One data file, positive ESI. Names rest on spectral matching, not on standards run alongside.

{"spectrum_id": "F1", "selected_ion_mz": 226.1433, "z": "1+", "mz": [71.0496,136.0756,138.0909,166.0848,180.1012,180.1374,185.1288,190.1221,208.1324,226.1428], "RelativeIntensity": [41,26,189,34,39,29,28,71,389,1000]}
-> Ion C12H20NO3+, likely [M+H]+ of C12H19NO3; structure open. Estimated probability 0.96. tR 23.0 min.
Peak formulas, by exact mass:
71.0496 C4H7O+
136.0756 C8H10NO+ loss of C4H10O2
138.0909 C8H12NO+ loss of C4H8O2
166.0848 C9H12NO2+ loss of C3H8O
180.1012 C10H14NO2+ loss of C2H6O
180.1374 C11H18NO+ loss of CH2O2
190.1221 C12H16NO+ loss of 2 H2O
208.1324 C12H18NO2+ loss of H2O
226.1428 C12H20NO3+ precursor

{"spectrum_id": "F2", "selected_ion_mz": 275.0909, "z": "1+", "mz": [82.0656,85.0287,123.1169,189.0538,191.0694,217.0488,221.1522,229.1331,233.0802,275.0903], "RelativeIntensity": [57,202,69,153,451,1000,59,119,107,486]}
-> Ion C15H15O5+, likely [M+H]+ of C15H14O5; structure open. Estimated probability 0.85. tR 23.0 min.
Peak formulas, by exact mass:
85.0287 C4H5O2+
189.0538 C11H9O3+ loss of C4H6O2
191.0694 C11H11O3+ loss of C4H4O2
217.0488 C12H9O4+ loss of C3H6O
233.0802 C13H13O4+ loss of C2H2O
275.0903 C15H15O5+ precursor
Possible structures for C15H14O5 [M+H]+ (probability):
CC(=O)CC(=O)c1c(C)cc2cc(O)cc(O)c2c1O: 0.17
3,6,9-trihydroxy-3,7-dimethyl-2H-benzo[f]chromen-1-one, Cc1cc(O)cc2c3c(cc(O)c12)OC(C)(O)CC3=O: 0.05
not listed: 0.78

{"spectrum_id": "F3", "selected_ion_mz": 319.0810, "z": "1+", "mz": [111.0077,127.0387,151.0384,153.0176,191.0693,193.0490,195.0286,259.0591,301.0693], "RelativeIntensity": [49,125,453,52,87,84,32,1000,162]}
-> Octoketide 4b, C16H14O7, [M+H]+, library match (level 2). SMILES Cc1cc(O)cc2c1C(=O)CC(O)(Cc1cc(=O)cc(O)o1)O2. Compound class: Organoheterocyclic compounds > Benzopyrans. tR 23.0 min.
Peak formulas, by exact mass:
111.0077 C5H3O3+ from *c1cc(=O)cc(O)o1
127.0387 C6H7O3+ from *Cc1cc(=O)cc(O)o1
151.0384 C8H7O3+
153.0176 C7H5O4+
191.0693 C11H11O3+
193.0490 C10H9O4+ from *C1(O)CC(=O)c2c(C)cc(O)cc2O1
195.0286 C9H7O5+
259.0591 C14H11O5+ loss of C2H4O2
301.0693 C16H13O6+ loss of H2O

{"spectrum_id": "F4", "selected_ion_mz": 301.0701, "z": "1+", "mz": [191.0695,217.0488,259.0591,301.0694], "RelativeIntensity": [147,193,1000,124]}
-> The ion is C16H13O6+. Possibly formed in the source. Estimated probability 1.00. tR 23.0 min.
Peak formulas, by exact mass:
217.0488 C12H9O4+ loss of C4H4O2
259.0591 C14H11O5+ loss of C2H2O
301.0694 C16H13O6+ precursor

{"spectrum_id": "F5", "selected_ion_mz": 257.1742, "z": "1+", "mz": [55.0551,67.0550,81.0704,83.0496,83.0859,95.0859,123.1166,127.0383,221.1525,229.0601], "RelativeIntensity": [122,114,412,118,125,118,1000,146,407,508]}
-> Ion C14H25O4+, likely [M+H]+ of C14H24O4; structure open. Estimated probability 0.95. tR 23.0 min.
Peak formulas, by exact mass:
55.0551 C4H7+
67.0550 C5H7+
81.0704 C6H9+
83.0496 C5H7O+
83.0859 C6H11+
95.0859 C7H11+
123.1166 C9H15+
127.0383 C6H7O3+
221.1525 C14H21O2+ loss of 2 H2O

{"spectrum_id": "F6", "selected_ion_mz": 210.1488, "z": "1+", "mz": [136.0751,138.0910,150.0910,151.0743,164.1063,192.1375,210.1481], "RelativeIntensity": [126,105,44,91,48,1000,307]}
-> Ion C12H20NO2+, likely [M+H]+ of C12H19NO2; structure open. Estimated probability 1.00. tR 23.0 min.
Peak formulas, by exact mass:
136.0751 C8H10NO+ loss of C4H10O
138.0910 C8H12NO+ loss of C4H8O
150.0910 C9H12NO+ loss of C3H8O
151.0743 C9H11O2+ loss of C3H9N
164.1063 C10H14NO+ loss of C2H6O
192.1375 C12H18NO+ loss of H2O
210.1481 C12H20NO2+ precursor

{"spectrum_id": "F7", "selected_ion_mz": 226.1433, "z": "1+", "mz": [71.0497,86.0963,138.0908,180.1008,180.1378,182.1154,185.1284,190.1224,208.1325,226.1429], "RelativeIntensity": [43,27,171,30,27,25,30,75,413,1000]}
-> Ion C12H20NO3+, likely [M+H]+ of C12H19NO3; structure open. Estimated probability 0.95. tR 23.0 min.
Peak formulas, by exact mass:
71.0497 C4H7O+
86.0963 C5H12N+
138.0908 C8H12NO+ loss of C4H8O2
180.1008 C10H14NO2+ loss of C2H6O
180.1378 C11H18NO+ loss of CH2O2
190.1224 C12H16NO+ loss of 2 H2O
208.1325 C12H18NO2+ loss of H2O
226.1429 C12H20NO3+ precursor

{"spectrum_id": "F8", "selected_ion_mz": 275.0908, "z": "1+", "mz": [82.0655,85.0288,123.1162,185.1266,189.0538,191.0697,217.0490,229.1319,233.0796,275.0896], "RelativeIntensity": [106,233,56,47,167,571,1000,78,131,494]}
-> Ion C15H15O5+, likely [M+H]+ of C15H14O5; structure open. Estimated probability 0.85. tR 23.0 min.
Peak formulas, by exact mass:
85.0288 C4H5O2+
189.0538 C11H9O3+ loss of C4H6O2
191.0697 C11H11O3+ loss of C4H4O2
217.0490 C12H9O4+ loss of C3H6O
233.0796 C13H13O4+ loss of C2H2O
275.0896 C15H15O5+ precursor
Possible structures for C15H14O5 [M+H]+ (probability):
CC(=O)CC(=O)c1c(C)cc2cc(O)cc(O)c2c1O: 0.17
3,6,9-trihydroxy-3,7-dimethyl-2H-benzo[f]chromen-1-one, Cc1cc(O)cc2c3c(cc(O)c12)OC(C)(O)CC3=O: 0.05
not listed: 0.78

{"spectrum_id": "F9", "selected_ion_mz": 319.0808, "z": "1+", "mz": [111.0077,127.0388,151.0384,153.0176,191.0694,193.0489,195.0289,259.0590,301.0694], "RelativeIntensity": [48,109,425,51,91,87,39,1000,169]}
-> [M+H]+ of Octoketide 4b (C16H14O7); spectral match. Cc1cc(O)cc2c1C(=O)CC(O)(Cc1cc(=O)cc(O)o1)O2. Class: Organoheterocyclic compounds / Benzopyrans. tR 23.0 min.
Peak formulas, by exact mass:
111.0077 C5H3O3+ from *c1cc(=O)cc(O)o1
127.0388 C6H7O3+ from *Cc1cc(=O)cc(O)o1
151.0384 C8H7O3+
153.0176 C7H5O4+
191.0694 C11H11O3+
193.0489 C10H9O4+ from *C1(O)CC(=O)c2c(C)cc(O)cc2O1
195.0289 C9H7O5+
259.0590 C14H11O5+ loss of C2H4O2
301.0694 C16H13O6+ loss of H2O

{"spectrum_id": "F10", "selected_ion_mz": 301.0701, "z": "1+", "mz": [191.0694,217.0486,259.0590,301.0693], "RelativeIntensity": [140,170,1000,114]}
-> The ion is C16H13O6+. Possibly formed in the source. Estimated probability 1.00. tR 23.0 min.
Peak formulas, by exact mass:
217.0486 C12H9O4+ loss of C4H4O2
259.0590 C14H11O5+ loss of C2H2O
301.0693 C16H13O6+ precursor

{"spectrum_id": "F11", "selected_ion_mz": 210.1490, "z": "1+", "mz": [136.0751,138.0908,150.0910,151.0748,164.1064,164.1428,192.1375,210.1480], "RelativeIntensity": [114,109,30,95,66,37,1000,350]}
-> Ion C12H20NO2+, likely [M+H]+ of C12H19NO2; structure open. Estimated probability 1.00. tR 23.0 min.
Peak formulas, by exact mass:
136.0751 C8H10NO+ loss of C4H10O
138.0908 C8H12NO+ loss of C4H8O
151.0748 C9H11O2+ loss of C3H9N
164.1064 C10H14NO+ loss of C2H6O
192.1375 C12H18NO+ loss of H2O
210.1480 C12H20NO2+ precursor

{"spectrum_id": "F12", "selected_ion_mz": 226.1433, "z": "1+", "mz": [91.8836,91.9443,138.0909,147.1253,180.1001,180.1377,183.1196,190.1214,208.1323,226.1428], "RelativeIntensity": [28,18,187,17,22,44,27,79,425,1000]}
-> Ion C12H20NO3+, likely [M+H]+ of C12H19NO3; structure open. Estimated probability 0.94. tR 23.0 min.
Peak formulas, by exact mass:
138.0909 C8H12NO+ loss of C4H8O2
180.1377 C11H18NO+ loss of CH2O2
190.1214 C12H16NO+ loss of 2 H2O
208.1323 C12H18NO2+ loss of H2O
226.1428 C12H20NO3+ precursor

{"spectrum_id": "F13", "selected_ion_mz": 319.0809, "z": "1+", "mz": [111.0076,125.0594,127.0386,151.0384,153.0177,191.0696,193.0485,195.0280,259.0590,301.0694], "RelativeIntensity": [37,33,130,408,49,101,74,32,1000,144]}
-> Level 2: Octoketide 4b | C16H14O7 | [M+H]+ | Cc1cc(O)cc2c1C(=O)CC(O)(Cc1cc(=O)cc(O)o1)O2. Class: Organoheterocyclic compounds / Benzopyrans. tR 23.0 min.
Peak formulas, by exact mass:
111.0076 C5H3O3+ from *c1cc(=O)cc(O)o1
125.0594 C7H9O2+
127.0386 C6H7O3+ from *Cc1cc(=O)cc(O)o1
151.0384 C8H7O3+
153.0177 C7H5O4+
191.0696 C11H11O3+
193.0485 C10H9O4+ from *C1(O)CC(=O)c2c(C)cc(O)cc2O1
195.0280 C9H7O5+
259.0590 C14H11O5+ loss of C2H4O2
301.0694 C16H13O6+ loss of H2O

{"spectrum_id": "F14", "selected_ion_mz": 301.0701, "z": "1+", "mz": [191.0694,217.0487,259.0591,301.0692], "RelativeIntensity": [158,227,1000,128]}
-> The ion is C16H13O6+. Estimated probability 1.00. tR 23.0 min.
Peak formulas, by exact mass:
217.0487 C12H9O4+ loss of C4H4O2
259.0591 C14H11O5+ loss of C2H2O
301.0692 C16H13O6+ precursor

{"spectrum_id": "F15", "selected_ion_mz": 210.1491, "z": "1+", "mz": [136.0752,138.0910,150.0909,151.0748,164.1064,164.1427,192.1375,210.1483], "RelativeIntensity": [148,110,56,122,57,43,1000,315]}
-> Ion C12H20NO2+, likely [M+H]+ of C12H19NO2; structure open. Estimated probability 1.00. tR 23.1 min.
Peak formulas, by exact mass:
136.0752 C8H10NO+ loss of C4H10O
138.0910 C8H12NO+ loss of C4H8O
150.0909 C9H12NO+ loss of C3H8O
151.0748 C9H11O2+ loss of C3H9N
164.1064 C10H14NO+ loss of C2H6O
164.1427 C11H18N+ loss of CH2O2
192.1375 C12H18NO+ loss of H2O
210.1483 C12H20NO2+ precursor

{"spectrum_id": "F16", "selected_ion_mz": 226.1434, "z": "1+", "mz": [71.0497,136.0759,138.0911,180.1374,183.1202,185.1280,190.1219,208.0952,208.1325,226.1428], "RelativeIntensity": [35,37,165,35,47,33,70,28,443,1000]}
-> Ion C12H20NO3+, likely [M+H]+ of C12H19NO3; structure open. Estimated probability 0.96. tR 23.1 min.
Peak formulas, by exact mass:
71.0497 C4H7O+
136.0759 C8H10NO+ loss of C4H10O2
138.0911 C8H12NO+ loss of C4H8O2
180.1374 C11H18NO+ loss of CH2O2
190.1219 C12H16NO+ loss of 2 H2O
208.1325 C12H18NO2+ loss of H2O
226.1428 C12H20NO3+ precursor

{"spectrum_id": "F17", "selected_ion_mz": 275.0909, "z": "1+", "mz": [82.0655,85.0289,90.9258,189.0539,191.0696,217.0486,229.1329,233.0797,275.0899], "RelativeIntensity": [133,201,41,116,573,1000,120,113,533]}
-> Ion C15H15O5+, likely [M+H]+ of C15H14O5; structure open. Estimated probability 0.85. tR 23.1 min.
Peak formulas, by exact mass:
85.0289 C4H5O2+
189.0539 C11H9O3+ loss of C4H6O2
191.0696 C11H11O3+ loss of C4H4O2
217.0486 C12H9O4+ loss of C3H6O
233.0797 C13H13O4+ loss of C2H2O
275.0899 C15H15O5+ precursor
Possible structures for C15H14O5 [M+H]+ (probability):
CC(=O)CC(=O)c1c(C)cc2cc(O)cc(O)c2c1O: 0.17
3,6,9-trihydroxy-3,7-dimethyl-2H-benzo[f]chromen-1-one, Cc1cc(O)cc2c3c(cc(O)c12)OC(C)(O)CC3=O: 0.05
not listed: 0.78

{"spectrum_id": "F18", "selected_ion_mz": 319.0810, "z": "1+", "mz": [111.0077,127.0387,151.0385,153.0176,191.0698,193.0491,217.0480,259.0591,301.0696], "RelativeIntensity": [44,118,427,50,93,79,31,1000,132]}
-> Neutral formula C16H14O7 ([M+H]+); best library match Octoketide 4b, SMILES Cc1cc(O)cc2c1C(=O)CC(O)(Cc1cc(=O)cc(O)o1)O2. Compound class: Benzopyrans. tR 23.1 min.
Peak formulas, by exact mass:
111.0077 C5H3O3+ from *c1cc(=O)cc(O)o1
127.0387 C6H7O3+ from *Cc1cc(=O)cc(O)o1
151.0385 C8H7O3+
153.0176 C7H5O4+
191.0698 C11H11O3+
193.0491 C10H9O4+ from *C1(O)CC(=O)c2c(C)cc(O)cc2O1
217.0480 C12H9O4+
259.0591 C14H11O5+ loss of C2H4O2
301.0696 C16H13O6+ loss of H2O

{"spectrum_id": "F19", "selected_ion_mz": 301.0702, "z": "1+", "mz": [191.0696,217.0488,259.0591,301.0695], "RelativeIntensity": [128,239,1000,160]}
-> The ion is C16H13O6+. Estimated probability 1.00. tR 23.1 min.
Peak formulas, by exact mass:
217.0488 C12H9O4+ loss of C4H4O2
259.0591 C14H11O5+ loss of C2H2O
301.0695 C16H13O6+ precursor

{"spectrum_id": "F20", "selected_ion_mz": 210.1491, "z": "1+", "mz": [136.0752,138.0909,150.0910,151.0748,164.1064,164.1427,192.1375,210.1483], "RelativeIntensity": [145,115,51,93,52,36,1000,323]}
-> Ion C12H20NO2+, likely [M+H]+ of C12H19NO2; structure open. Estimated probability 1.00. tR 23.1 min.
Peak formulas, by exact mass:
136.0752 C8H10NO+ loss of C4H10O
138.0909 C8H12NO+ loss of C4H8O
150.0910 C9H12NO+ loss of C3H8O
151.0748 C9H11O2+ loss of C3H9N
164.1064 C10H14NO+ loss of C2H6O
192.1375 C12H18NO+ loss of H2O
210.1483 C12H20NO2+ precursor

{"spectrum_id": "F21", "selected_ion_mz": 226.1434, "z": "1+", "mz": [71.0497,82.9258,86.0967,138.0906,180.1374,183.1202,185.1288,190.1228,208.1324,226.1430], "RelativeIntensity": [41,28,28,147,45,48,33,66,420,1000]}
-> Ion C12H20NO3+, likely [M+H]+ of C12H19NO3; structure open. Estimated probability 0.95. tR 23.1 min.
Peak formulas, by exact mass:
71.0497 C4H7O+
86.0967 C5H12N+
138.0906 C8H12NO+ loss of C4H8O2
180.1374 C11H18NO+ loss of CH2O2
190.1228 C12H16NO+ loss of 2 H2O
208.1324 C12H18NO2+ loss of H2O
226.1430 C12H20NO3+ precursor

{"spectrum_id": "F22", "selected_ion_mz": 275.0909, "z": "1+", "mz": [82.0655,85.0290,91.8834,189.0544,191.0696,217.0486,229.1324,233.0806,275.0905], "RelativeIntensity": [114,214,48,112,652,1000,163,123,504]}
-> Ion C15H15O5+, likely [M+H]+ of C15H14O5; structure open. Estimated probability 0.85. tR 23.1 min.
Peak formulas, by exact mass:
85.0290 C4H5O2+
189.0544 C11H9O3+ loss of C4H6O2
191.0696 C11H11O3+ loss of C4H4O2
217.0486 C12H9O4+ loss of C3H6O
233.0806 C13H13O4+ loss of C2H2O
275.0905 C15H15O5+ precursor
Possible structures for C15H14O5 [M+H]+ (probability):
CC(=O)CC(=O)c1c(C)cc2cc(O)cc(O)c2c1O: 0.17
3,6,9-trihydroxy-3,7-dimethyl-2H-benzo[f]chromen-1-one, Cc1cc(O)cc2c3c(cc(O)c12)OC(C)(O)CC3=O: 0.05
not listed: 0.78

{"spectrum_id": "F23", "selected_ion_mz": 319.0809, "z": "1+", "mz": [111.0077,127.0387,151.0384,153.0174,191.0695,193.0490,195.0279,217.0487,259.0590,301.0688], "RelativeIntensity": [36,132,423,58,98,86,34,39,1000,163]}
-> [M+H]+, C16H14O7, Cc1cc(O)cc2c1C(=O)CC(O)(Cc1cc(=O)cc(O)o1)O2, Octoketide 4b [level 2] Stereochemistry is not determined. Compound class: Organoheterocyclic compounds > Benzopyrans. tR 23.1 min.
Peak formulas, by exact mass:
111.0077 C5H3O3+ from *c1cc(=O)cc(O)o1
127.0387 C6H7O3+ from *Cc1cc(=O)cc(O)o1
151.0384 C8H7O3+
153.0174 C7H5O4+
191.0695 C11H11O3+
193.0490 C10H9O4+ from *C1(O)CC(=O)c2c(C)cc(O)cc2O1
195.0279 C9H7O5+
217.0487 C12H9O4+
259.0590 C14H11O5+ loss of C2H4O2
301.0688 C16H13O6+ loss of H2O

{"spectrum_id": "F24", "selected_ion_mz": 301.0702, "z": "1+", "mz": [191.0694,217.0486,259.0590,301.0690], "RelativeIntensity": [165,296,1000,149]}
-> The ion is C16H13O6+. Estimated probability 1.00. tR 23.1 min.
Peak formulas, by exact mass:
217.0486 C12H9O4+ loss of C4H4O2
259.0590 C14H11O5+ loss of C2H2O
301.0690 C16H13O6+ precursor

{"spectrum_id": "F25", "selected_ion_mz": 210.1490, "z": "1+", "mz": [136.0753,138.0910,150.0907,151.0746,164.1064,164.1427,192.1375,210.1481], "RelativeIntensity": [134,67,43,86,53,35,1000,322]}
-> Ion C12H20NO2+, likely [M+H]+ of C12H19NO2; structure open. Estimated probability 1.00. tR 23.1 min.
Peak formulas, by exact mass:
136.0753 C8H10NO+ loss of C4H10O
138.0910 C8H12NO+ loss of C4H8O
150.0907 C9H12NO+ loss of C3H8O
151.0746 C9H11O2+ loss of C3H9N
164.1064 C10H14NO+ loss of C2H6O
192.1375 C12H18NO+ loss of H2O
210.1481 C12H20NO2+ precursor

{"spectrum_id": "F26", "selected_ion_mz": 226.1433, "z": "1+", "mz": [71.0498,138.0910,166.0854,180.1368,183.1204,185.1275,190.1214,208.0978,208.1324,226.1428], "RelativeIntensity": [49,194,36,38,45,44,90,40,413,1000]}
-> Ion C12H20NO3+, likely [M+H]+ of C12H19NO3; structure open. Estimated probability 0.95. tR 23.1 min.
Peak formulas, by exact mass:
71.0498 C4H7O+
138.0910 C8H12NO+ loss of C4H8O2
166.0854 C9H12NO2+ loss of C3H8O
180.1368 C11H18NO+ loss of CH2O2
190.1214 C12H16NO+ loss of 2 H2O
208.1324 C12H18NO2+ loss of H2O
226.1428 C12H20NO3+ precursor

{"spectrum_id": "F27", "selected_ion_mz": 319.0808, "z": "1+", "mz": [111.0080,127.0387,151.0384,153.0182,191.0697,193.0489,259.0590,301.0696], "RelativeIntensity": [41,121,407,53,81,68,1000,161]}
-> Level 2: Octoketide 4b | C16H14O7 | [M+H]+ | Cc1cc(O)cc2c1C(=O)CC(O)(Cc1cc(=O)cc(O)o1)O2. (Organoheterocyclic compounds > Benzopyrans). tR 23.1 min.
Peak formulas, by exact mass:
111.0080 C5H3O3+ from *c1cc(=O)cc(O)o1
127.0387 C6H7O3+ from *Cc1cc(=O)cc(O)o1
151.0384 C8H7O3+
153.0182 C7H5O4+
191.0697 C11H11O3+
193.0489 C10H9O4+ from *C1(O)CC(=O)c2c(C)cc(O)cc2O1
259.0590 C14H11O5+ loss of C2H4O2
301.0696 C16H13O6+ loss of H2O

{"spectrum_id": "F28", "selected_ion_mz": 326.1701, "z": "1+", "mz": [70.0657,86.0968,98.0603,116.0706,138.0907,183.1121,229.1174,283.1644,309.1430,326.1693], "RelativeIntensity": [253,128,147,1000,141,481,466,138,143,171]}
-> Ion C15H24N3O5+, likely [M+H]+ of C15H23N3O5; structure open. Estimated probability 0.80. tR 23.1 min.
Peak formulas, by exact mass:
70.0657 C4H8N+
86.0968 C5H12N+
98.0603 C5H8NO+
116.0706 C5H10NO2+
138.0907 C8H12NO+
183.1121 C9H15N2O2+
229.1174 C10H17N2O4+ loss of C5H7NO
283.1644 C14H23N2O4+ loss of HNCO
309.1430 C15H21N2O5+ loss of NH3
326.1693 C15H24N3O5+ precursor

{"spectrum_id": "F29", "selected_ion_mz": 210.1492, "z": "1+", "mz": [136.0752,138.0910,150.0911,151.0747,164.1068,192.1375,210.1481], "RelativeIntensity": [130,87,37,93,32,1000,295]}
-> Ion C12H20NO2+, likely [M+H]+ of C12H19NO2; structure open. Estimated probability 1.00. tR 23.1 min.
Peak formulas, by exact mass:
136.0752 C8H10NO+ loss of C4H10O
138.0910 C8H12NO+ loss of C4H8O
151.0747 C9H11O2+ loss of C3H9N
192.1375 C12H18NO+ loss of H2O
210.1481 C12H20NO2+ precursor

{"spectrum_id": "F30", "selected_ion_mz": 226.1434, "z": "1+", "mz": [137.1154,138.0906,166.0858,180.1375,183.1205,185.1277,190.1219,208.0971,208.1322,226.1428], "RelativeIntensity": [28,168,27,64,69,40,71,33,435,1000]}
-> Ion C12H20NO3+, likely [M+H]+ of C12H19NO3; structure open. Estimated probability 0.94. tR 23.1 min.
Peak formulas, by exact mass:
138.0906 C8H12NO+ loss of C4H8O2
166.0858 C9H12NO2+ loss of C3H8O
180.1375 C11H18NO+ loss of CH2O2
190.1219 C12H16NO+ loss of 2 H2O
208.1322 C12H18NO2+ loss of H2O
226.1428 C12H20NO3+ precursor

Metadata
Source: Streptomyces coelicolor
MS platform: Diones UltiMate 3000
Preparation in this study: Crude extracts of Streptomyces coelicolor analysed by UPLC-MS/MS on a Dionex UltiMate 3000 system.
Project: Streptomyces data August 2019
